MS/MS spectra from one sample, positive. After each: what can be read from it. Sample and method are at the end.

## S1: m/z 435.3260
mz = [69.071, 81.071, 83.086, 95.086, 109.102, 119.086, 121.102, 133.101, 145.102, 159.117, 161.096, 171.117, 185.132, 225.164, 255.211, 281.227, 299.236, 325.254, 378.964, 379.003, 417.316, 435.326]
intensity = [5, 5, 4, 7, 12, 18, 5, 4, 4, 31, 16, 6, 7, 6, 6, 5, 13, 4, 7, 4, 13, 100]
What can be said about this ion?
The ion is C30H43O2+. It comes off at 386 s.
Peak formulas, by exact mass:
  435.326 C30H43O2+ precursor
  417.316 C30H41O+ loss of H2O
  325.254 C23H33O+
  281.227 C21H29+
  255.211 C19H27+
  225.164 C17H21+
  185.132 C14H17+
  171.117 C13H15+
  161.096 C11H13O+
  159.117 C12H15+
  145.102 C11H13+
  119.086 C9H11+
  109.102 C8H13+
  95.086 C7H11+
  83.086 C6H11+
  81.071 C6H9+
  69.071 C5H9+

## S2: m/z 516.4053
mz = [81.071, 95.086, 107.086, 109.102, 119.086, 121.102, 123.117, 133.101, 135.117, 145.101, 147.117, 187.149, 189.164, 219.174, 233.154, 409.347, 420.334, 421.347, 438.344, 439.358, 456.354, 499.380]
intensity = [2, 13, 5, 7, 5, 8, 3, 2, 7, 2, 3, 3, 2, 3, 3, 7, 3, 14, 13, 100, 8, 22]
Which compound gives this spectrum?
Tentative: 2a-Acetoxy-3,22-stictandione (C32H50O4, [M+NH4]+), CC(=O)OC1CC2(C)C(CCC3(C)C2CCC2C4(C)CCC(C)(C)C(=O)C4CCC23C)C(C)(C)C1=O, or a close isomer. It comes off at 399 s.
Peak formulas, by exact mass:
  499.380 C32H51O4+ loss of NH3
  439.358 C30H47O2+ loss of C2H7NO2
  189.164 C14H21+
  187.149 C14H19+
  147.117 C11H15+
  145.101 C11H13+
  135.117 C10H15+
  123.117 C9H15+
  119.086 C9H11+
  109.102 C8H13+
  107.086 C8H11+
  95.086 C7H11+
  81.071 C6H9+

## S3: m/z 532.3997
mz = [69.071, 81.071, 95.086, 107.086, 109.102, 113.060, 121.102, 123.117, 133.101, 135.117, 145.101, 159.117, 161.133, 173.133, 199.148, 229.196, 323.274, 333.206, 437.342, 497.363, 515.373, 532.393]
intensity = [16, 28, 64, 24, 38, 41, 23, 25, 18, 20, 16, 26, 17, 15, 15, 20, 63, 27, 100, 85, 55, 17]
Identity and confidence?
C32H54NO5+; most likely C32H50O5 as [M+NH4]+. No structure assigned. It comes off at 389 s.
Peak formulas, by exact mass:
  497.363 C32H49O4+ loss of H2O + NH3
  437.342 C30H45O2+ loss of C2H9NO3
  323.274 C24H35+
  229.196 C17H25+
  199.148 C15H19+
  173.133 C13H17+
  161.133 C12H17+
  159.117 C12H15+
  145.101 C11H13+
  135.117 C10H15+
  123.117 C9H15+
  113.060 C6H9O2+
  109.102 C8H13+
  107.086 C8H11+
  95.086 C7H11+
  81.071 C6H9+
  69.071 C5H9+

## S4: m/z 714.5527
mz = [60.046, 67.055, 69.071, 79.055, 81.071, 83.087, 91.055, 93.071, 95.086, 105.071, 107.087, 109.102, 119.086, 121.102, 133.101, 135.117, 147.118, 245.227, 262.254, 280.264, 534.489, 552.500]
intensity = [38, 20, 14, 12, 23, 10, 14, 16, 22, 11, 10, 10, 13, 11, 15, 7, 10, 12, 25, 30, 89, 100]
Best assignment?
C40H76NO9+; most likely C40H75NO9 as [M+H]+. No structure assigned. It comes off at 401 s.
Peak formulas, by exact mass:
  552.500 C34H66NO4+
  534.489 C34H64NO3+
  280.264 C18H34NO+
  262.254 C18H32N+
  245.227 C18H29+
  147.118 C11H15+
  135.117 C10H15+
  119.086 C9H11+
  109.102 C8H13+
  107.087 C8H11+
  105.071 C8H9+
  95.086 C7H11+
  93.071 C7H9+
  91.055 C7H7+
  83.087 C6H11+
  81.071 C6H9+
  79.055 C6H7+
  69.071 C5H9+
  67.055 C5H7+
  60.046 C2H6NO+

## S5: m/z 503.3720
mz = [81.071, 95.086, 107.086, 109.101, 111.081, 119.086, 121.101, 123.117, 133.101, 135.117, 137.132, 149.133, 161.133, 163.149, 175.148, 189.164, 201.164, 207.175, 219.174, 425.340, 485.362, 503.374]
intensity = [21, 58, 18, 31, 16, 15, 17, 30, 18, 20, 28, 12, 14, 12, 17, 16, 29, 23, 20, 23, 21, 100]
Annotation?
The ion is C31H51O5+. It comes off at 399 s.
Peak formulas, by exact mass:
  503.374 C31H51O5+ precursor
  207.175 C14H23O+
  201.164 C15H21+
  175.148 C13H19+
  163.149 C12H19+
  161.133 C12H17+
  149.133 C11H17+
  137.132 C10H17+
  135.117 C10H15+
  123.117 C9H15+
  119.086 C9H11+
  111.081 C7H11O+
  109.101 C8H13+
  107.086 C8H11+
  95.086 C7H11+
  81.071 C6H9+

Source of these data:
Organism or sample type: Ficus racemosa
Mass spectrometer: Q Exactive
Study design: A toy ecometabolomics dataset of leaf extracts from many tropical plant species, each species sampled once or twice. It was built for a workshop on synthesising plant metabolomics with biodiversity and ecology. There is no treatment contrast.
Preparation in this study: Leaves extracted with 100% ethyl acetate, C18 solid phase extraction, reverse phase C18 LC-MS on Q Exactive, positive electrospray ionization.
Material: leaves
Method: Q Exactive, reverse phase C18, ESI positive
Extract: ethyl acetate (100%)
Study: sdiv ecometabolomics toydataset
Repository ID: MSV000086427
